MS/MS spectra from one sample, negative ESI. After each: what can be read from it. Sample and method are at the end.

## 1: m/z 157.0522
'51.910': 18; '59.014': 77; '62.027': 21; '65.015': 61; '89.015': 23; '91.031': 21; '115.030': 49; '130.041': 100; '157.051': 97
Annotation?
Likely formula C8H6N4 ([M-H]-, ion C8H5N4-). Estimated probability 0.91. RT = 0.3 min Energy setting: 77.
Structure candidates for C8H6N4 [M-H]-, most likely first: 5% [3-(cyanoamino)phenyl]cyanamide, N#CNc1cccc(NC#N)c1; 5% [2-(cyanoamino)phenyl]cyanamide, N#CNc1ccccc1NC#N; 5% quinoxaline-2,3-diimine, N=C1N=c2ccccc2=NC1=N; 4% [4-(cyanoamino)phenyl]cyanamide, N#CNc1ccc(NC#N)cc1; 81% not listed
Peak assignments: 65.015: C3HN2- loss of C5H4N2; 91.031: C5H3N2- loss of C3H2N2; 130.041: C7H4N3- loss of HCN; 157.051: C8H5N4- (precursor)

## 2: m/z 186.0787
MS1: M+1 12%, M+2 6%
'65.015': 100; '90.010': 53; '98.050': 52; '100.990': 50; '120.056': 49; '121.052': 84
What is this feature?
Likely formula C9H9N5 ([M-H]-, ion C9H8N5-). Estimated probability 0.76. RT = 0.3 min Energy setting: 77.
Structure candidates for C9H9N5 [M-H]-, most likely first: 20% CN(C)C=C(C#N)C(N)=C(C#N)C#N; 4% 2,4-diaminohexa-1,3-diene-1,1,3-tricarbonitrile, CCC(N)=C(C#N)C(N)=C(C#N)C#N; 4% CCc1ncc(NC=C(C#N)C#N)[nH]1; 72% not listed
Peak assignments: 65.015: C3HN2-; 90.010: C4N3- loss of C5H8N2; 120.056: C6H6N3- loss of C3H2N2; 121.052: C5H5N4- loss of C4H3N

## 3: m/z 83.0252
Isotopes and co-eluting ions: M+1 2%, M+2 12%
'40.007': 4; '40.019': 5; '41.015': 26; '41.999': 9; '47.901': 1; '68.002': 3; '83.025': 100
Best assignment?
Likely formula C3H4N2O ([M-H]-, ion C3H3N2O-). Estimated probability 0.98. RT = 0.3 min Energy setting: 77.
Structure candidates for C3H4N2O [M-H]-, most likely first: 25% N-cyanoacetamide, CC(=O)NC#N; 75% not listed
Peak assignments: 40.019: C2H2N- loss of HNCO; 41.999: CNO- loss of C2H3N; 68.002: C2N2O-•; 83.025: C3H3N2O- (precursor)

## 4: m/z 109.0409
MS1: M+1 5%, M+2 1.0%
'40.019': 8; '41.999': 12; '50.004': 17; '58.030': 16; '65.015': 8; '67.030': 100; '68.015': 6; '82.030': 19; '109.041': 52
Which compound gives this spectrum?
Ion formula C5H5N2O-; adduct and structure open. Estimated probability 1.00. RT = 0.3 min Energy setting: 77.
Peak assignments: 40.019: C2H2N- loss of C3H3NO; 41.999: CNO- loss of C4H5N; 50.004: C3N- loss of C2H5NO; 65.015: C3HN2- loss of C2H4O; 67.030: C3H3N2- loss of C2H2O; 68.015: C3H2NO- loss of C2H3N; 82.030: C4H4NO- loss of HCN; 109.041: C5H5N2O- (precursor)

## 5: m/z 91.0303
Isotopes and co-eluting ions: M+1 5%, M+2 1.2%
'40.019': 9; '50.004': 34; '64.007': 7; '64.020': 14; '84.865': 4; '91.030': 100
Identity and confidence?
Ion formula C5H3N2-; adduct and structure open. Estimated probability 1.00. RT = 0.3 min Energy setting: 77.
Peak assignments: 50.004: C3N- loss of C2H3N; 64.007: C3N2-•; 64.020: C4H2N- loss of HCN; 91.030: C5H3N2- (precursor)

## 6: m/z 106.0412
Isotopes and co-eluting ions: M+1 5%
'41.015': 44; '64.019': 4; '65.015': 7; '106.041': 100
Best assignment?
Likely formula C5H5N3 ([M-H]-, ion C5H4N3-). Estimated probability 0.90. RT = 0.4 min Energy setting: 77.
Structure candidates for C5H5N3 [M-H]-, most likely first: 11% 5-ethynyl-1H-imidazol-2-amine, C#Cc1cnc(N)[nH]1; 4% CC(CC#N)=NC#N (in silico); 85% not listed
Peak assignments: 64.019: C4H2N- loss of CH2N2; 65.015: C3HN2- loss of C2H3N; 106.041: C5H4N3- (precursor)

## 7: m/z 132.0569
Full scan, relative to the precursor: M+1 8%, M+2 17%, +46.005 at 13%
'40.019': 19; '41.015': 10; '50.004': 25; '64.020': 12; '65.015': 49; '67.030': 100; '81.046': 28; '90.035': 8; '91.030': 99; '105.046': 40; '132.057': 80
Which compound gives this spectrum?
Ion formula C7H6N3-; adduct and structure open. Estimated probability 1.00. RT = 0.4 min Energy setting: 77.
Peak assignments: 40.019: C2H2N- loss of C5H4N2; 50.004: C3N- loss of C4H6N2; 64.020: C4H2N- loss of C3H4N2; 65.015: C3HN2- loss of C4H5N; 67.030: C3H3N2- loss of C4H3N; 90.035: C6H4N- loss of CH2N2; 91.030: C5H3N2- loss of C2H3N; 105.046: C6H5N2- loss of HCN; 132.057: C7H6N3- (precursor)

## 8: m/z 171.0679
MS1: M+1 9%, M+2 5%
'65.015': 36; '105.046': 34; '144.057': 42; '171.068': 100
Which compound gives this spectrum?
Ion formula C9H7N4-; adduct and structure open. Estimated probability 1.00. RT = 0.4 min Energy setting: 77.
Peak assignments: 65.015: C3HN2-; 105.046: C6H5N2- loss of C3H2N2; 144.057: C8H6N3- loss of HCN; 171.068: C9H7N4- (precursor)

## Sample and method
Organism: Escherichia coli
Mass spectrometer: Thermo Orbitrap Exploris 240
Strain: clinical isolate
Material: bacterial cell pellet
Dose: 4x MIC
Time: 4 h
Data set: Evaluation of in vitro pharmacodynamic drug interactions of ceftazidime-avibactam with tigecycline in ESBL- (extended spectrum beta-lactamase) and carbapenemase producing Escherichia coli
